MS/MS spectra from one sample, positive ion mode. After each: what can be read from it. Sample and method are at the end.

add_spectrum(title=1, charge="1+", precursor=523.2889, moz=[329.248,311.239,247.168,330.255,175.150,312.243,233.156,193.122,215.182,201.127,215.141,248.180,293.230,165.091,261.186,207.138,219.134,217.163,255.105,109.100,285.185,77.041], y=[1000,298,269,249,183,144,143,141,109,89,73,56,51,48,47,46,46,45,44,43,42,40], ion=["C22H33O2+ (C6H10O7 lost)","C22H31O+","","C22H34O2+•","","","C15H21O2+","C12H17O2+","","C14H17O+","","","","C10H13O2+","C17H25O2+","C13H19O2+","","","","","C19H25O2+",""])
Interpretation: Composition C28H43O9+; not identified further. Class: Steroids and steroid derivatives. RT = 5.1 min

add_spectrum(title=2, charge="1+", precursor=342.2637, moz=[240.231,85.029,144.101,342.263,241.232,163.151,183.171,283.192,157.053,181.166,121.098,275.198,107.088,86.032,119.079,109.103,193.128,240.180], y=[1000,439,156,131,107,66,63,55,47,46,44,42,40,37,33,33,33,32], ion=["C15H30NO+ (C4H6O3 lost)","C4H5O2+","","C19H36NO4+ precursor","","","","C16H27O4+ (C3H9N lost)","","","","","","","","","",""])
Interpretation: CAR 12:1, C19H35NO4, [M+H]+; acylcarnitine by its class-specific fragments. RT = 5.2 min

add_spectrum(title=3, charge="1+", precursor=554.3685, moz=[158.118,116.071,233.154,123.081,159.121,98.097,116.107,97.065,113.061,137.095,272.183], y=[1000,193,137,137,91,73,68,52,47,33,31], ion=["C8H16NO2+","C5H10NO2+","C15H21O2+","C8H11O+","","C6H12N+","C6H14NO+","C6H9O+","C6H9O2+","",""])
Interpretation: Composition C30H52NO8+; not identified further. Class: Organooxygen compounds. RT = 5.3 min

add_spectrum(title=4, charge="1+", precursor=251.1278, moz=[209.117,153.054,139.039,135.044,210.120,136.047,154.060,121.029,205.121,139.009,191.103], y=[1000,615,458,307,120,88,80,45,28,23,22], ion=["C12H17O3+ (C2H2O lost)","C8H9O3+ (C6H10O lost)","C7H7O3+ (C7H12O lost)","C8H7O2+ (C6H12O2 lost)","","","","C7H5O2+ (C7H14O2 lost)","","",""])
Interpretation: C14H19O4+; most likely C14H18O4 as [M+H]+. No structure assigned. RT = 5.4 min

add_spectrum(title=5, charge="1+", precursor=191.1545, moz=[105.071,103.052,106.075,80.054,104.060,98.978], y=[1000,180,140,35,31,29], ion=["C8H9+ (C4H10N2 lost)","","","","",""])
Interpretation: C12H19N2+; most likely C12H18N2 as [M+H]+. No structure assigned. RT = 5.6 min.
Chance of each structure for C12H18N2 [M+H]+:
  3-Methylbenzylpiperazine, Cc1cccc(CN2CCNCC2)c1 (12%)
  1-[(2-methylphenyl)methyl]piperazine, Cc1ccccc1CN1CCNCC1 (5%)
  1-[(4-methylphenyl)methyl]piperazine, Cc1ccc(CN2CCNCC2)cc1 (5%)
  none of these (78%)

add_spectrum(title=6, charge="1+", precursor=504.3081, moz=[363.288,184.074,332.297,364.292,98.984,104.108,313.271,449.193,177.165,289.250,86.099,133.099,121.100,271.247,145.104,157.103,107.088,333.310,135.118,240.092,149.131,175.142], y=[1000,814,406,291,175,164,162,111,111,106,99,98,92,92,87,83,81,76,74,73,70,69], ion=["C23H39O3+ (C2H8NO4P lost)","C5H15NO4P+","C22H38NO+ (C3H9O6P lost)","","H4O4P+","C5H14NO+","","","C13H21+","","","","","","","","","","C10H15+","","",""])
Interpretation: Composition C25H47NO7P+; not identified further. Class: Glycerophospholipids. RT = 6.5 min

add_spectrum(title=7, charge="1+", precursor=331.2849, moz=[109.101,95.086,313.274,257.246,123.116,121.104,145.101,131.085,119.085,133.103,143.085,173.138,329.242,135.119,147.116,93.071,187.112,107.085,141.072,239.234,171.113,161.133], y=[1000,675,582,388,362,315,310,291,290,236,216,214,212,209,192,186,167,163,162,157,157,154], ion=["C8H13+","C7H11+","C19H37O3+ (H2O lost)","","","","C11H13+ (C8H26O4 lost)","C10H11+","C9H11+","C10H13+ (C9H26O4 lost)","","","","","C11H15+ (C8H24O4 lost)","C7H9+","","C8H11+","","","","C12H17+ (C7H22O4 lost)"])
Interpretation: C19H39O4+; most likely C19H38O4 as [M+H]+. No structure assigned. RT = 7.8 min

add_spectrum(title=8, charge="1+", precursor=561.4891, moz=[245.226,263.240,133.102,109.102,175.147,561.487,161.133,95.085,135.117,147.118,149.133,189.165,163.149,151.112,137.099,107.087,123.118,179.142,111.117,137.133,559.401,121.102], y=[1000,733,667,563,559,536,532,530,518,503,434,413,401,361,352,344,341,325,315,312,297,271], ion=["C18H29+","","C10H13+","C8H13+","C13H19+","C36H65O4+ precursor","C12H17+","C7H11+","C10H15+","C11H15+","C11H17+","C14H21+","C12H19+","C10H15O+","","C8H11+","C9H15+","","C8H15+","C10H17+","","C9H13+"])
Interpretation: Composition C36H65O4+; not identified further. Class: Fatty Acyls. RT = 7.9 min

add_spectrum(title=9, charge="1+", precursor=834.5988, moz=[184.075,236.239,492.480,264.271,254.247,224.236,474.472,237.237,493.486,265.274,185.078,255.256,832.589,475.473,125.001,816.587], y=[1000,525,251,188,77,62,62,56,56,55,51,46,33,28,26,22], ion=["C5H15NO4P+","C16H30N+","C32H62NO2+","","C16H32NO+","","","","","","","","","","",""])
Interpretation: Fragments are those of a phosphatidylcholine. Mass fits PC 40:6, C48H84NO8P, as [M+H]+. RT = 8.8 min

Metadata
Sample origin: Homo sapiens
Mass spectrometer: maXis
Study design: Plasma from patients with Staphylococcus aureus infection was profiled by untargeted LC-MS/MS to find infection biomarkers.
Material: plasma
Data set: S aureus infection biomarkers
